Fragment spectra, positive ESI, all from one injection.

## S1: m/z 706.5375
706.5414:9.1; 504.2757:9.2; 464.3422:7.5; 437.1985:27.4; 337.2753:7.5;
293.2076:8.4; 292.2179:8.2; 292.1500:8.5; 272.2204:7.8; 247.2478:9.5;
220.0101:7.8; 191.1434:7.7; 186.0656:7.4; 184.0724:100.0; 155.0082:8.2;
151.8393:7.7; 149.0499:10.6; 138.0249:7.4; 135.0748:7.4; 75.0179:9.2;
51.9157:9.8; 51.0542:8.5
Lipid: PC 30:0 (C38H76NO8P, [M+H]+). Eluted at 6.4 min.
Peak formulas, by exact mass: 706.5414: precursor; 337.2753: C21H37O3+; 272.2204: C15H30NO3+; 191.1434: C13H19O+

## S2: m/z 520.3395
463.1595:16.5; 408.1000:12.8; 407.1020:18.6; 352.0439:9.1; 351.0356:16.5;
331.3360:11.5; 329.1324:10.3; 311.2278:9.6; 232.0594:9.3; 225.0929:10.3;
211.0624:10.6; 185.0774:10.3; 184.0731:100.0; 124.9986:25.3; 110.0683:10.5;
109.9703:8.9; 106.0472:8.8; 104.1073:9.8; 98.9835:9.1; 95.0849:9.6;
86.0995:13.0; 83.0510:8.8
lysophosphatidylcholine; LPC 18:2; C26H50NO7P; [M+H]+. Eluted at 6.5 min.
Peak formulas, by exact mass: 331.3360: C24H43+; 104.1073: C5H14NO+; 98.9835: H4O4P+; 95.0849: C7H11+

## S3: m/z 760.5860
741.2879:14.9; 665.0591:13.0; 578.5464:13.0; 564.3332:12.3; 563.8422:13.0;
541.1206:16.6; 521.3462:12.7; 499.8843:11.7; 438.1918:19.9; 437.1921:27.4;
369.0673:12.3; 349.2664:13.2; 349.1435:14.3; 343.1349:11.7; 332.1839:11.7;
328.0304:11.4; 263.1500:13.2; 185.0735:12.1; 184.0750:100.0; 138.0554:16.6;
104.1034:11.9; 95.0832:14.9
PC 34:1, C42H82NO8P, [M+H]+; phosphatidylcholine by its class-specific fragments. Sum composition; the individual chains are not resolved. Eluted at 6.7 min.
Peak formulas, by exact mass: 138.0554: C7H8NO2+

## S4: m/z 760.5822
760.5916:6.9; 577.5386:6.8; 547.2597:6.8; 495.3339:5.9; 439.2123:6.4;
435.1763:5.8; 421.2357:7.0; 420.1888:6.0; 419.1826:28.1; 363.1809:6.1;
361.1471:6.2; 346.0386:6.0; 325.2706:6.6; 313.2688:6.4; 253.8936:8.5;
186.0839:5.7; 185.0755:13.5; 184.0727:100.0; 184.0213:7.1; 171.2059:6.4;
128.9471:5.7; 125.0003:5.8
Lipid: PC 34:1 (C42H82NO8P, [M+H]+). Sum composition; the individual chains are not resolved. Eluted at 7.2 min.
Peak formulas, by exact mass: 760.5916: precursor; 421.2357: C20H38O7P+; 125.0003: C2H6O4P+

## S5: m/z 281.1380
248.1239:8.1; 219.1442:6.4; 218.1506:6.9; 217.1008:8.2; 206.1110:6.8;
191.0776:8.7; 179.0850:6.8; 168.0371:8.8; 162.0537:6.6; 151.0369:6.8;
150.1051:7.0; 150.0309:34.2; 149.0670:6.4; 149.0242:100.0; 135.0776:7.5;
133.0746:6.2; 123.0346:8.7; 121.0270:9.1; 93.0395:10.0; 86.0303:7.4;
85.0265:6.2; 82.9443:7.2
Ion C15H21O5+, likely [M+H]+ of C15H20O5; structure open. Class: Benzene and substituted derivatives. Estimated probability 0.93. Eluted at 7.4 min.
Peak formulas, by exact mass: 179.0850: C14H11+; 150.0309: C8H6O3+•; 149.0242: C8H5O3+

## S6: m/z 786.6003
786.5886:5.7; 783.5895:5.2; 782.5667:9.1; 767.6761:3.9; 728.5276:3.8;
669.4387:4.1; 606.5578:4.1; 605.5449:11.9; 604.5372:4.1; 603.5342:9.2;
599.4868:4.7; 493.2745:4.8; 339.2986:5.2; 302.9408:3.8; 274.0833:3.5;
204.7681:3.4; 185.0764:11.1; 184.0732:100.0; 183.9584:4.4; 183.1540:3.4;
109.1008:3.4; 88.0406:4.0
The ion is C44H85NO8P+. Class: Glycerophospholipids. Estimated probability 0.99. Eluted at 7.5 min.
Peak formulas, by exact mass: 603.5342: C39H71O4+

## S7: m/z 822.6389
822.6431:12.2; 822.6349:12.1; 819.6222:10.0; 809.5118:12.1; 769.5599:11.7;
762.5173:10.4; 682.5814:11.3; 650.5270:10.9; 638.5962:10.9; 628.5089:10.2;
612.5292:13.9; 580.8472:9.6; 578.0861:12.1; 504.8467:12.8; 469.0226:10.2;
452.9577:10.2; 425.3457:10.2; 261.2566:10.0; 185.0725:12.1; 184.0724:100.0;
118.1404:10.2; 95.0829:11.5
ether phosphatidylcholine; PC O-40:5; C48H88NO7P; [M+H]+. Eluted at 7.6 min.
Peak formulas, by exact mass: 822.6431: precursor; 822.6349: precursor; 650.5270: C39H73NO4P+; 628.5089: C36H71NO5P+; 261.2566: C19H33+

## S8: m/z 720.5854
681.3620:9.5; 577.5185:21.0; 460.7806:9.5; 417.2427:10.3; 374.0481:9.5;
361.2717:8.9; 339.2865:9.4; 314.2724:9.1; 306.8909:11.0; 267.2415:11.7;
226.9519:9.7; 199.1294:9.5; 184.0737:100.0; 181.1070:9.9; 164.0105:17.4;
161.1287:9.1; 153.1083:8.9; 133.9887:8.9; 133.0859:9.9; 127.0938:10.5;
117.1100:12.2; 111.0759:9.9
[M+H]+ of PC O-32:0, C40H82NO7P (rule-based lipid annotation). Sum composition; the individual chains are not resolved. Eluted at 10.5 min.
Peak formulas, by exact mass: 577.5185: C37H69O4+; 361.2717: C23H37O3+; 164.0105: C4H7NO4P+

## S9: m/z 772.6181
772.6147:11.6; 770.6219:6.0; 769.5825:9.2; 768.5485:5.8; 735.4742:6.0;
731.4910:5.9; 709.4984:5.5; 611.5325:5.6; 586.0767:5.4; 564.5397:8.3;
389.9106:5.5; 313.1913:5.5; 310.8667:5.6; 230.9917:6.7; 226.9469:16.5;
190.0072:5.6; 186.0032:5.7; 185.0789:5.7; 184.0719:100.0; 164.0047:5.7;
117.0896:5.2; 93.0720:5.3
The ion is C44H87NO7P+. Class: Glycerophospholipids. Estimated probability 0.95. Eluted at 12.7 min.
Peak formulas, by exact mass: 772.6147: precursor; 313.1913: C17H30O3P+

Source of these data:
Sample origin: Homo sapiens
Acquired on: maXis
Preparation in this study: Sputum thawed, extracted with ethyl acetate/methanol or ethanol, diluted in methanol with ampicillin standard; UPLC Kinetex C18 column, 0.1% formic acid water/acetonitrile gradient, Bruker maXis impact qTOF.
Sample metadata: material: mouth rinse; method: C18 reversed-phase, positive ESI, maXis qTOF
Title: Cross Sectional CF Sputum Samples
Tags: cystic fibrosis, sputum
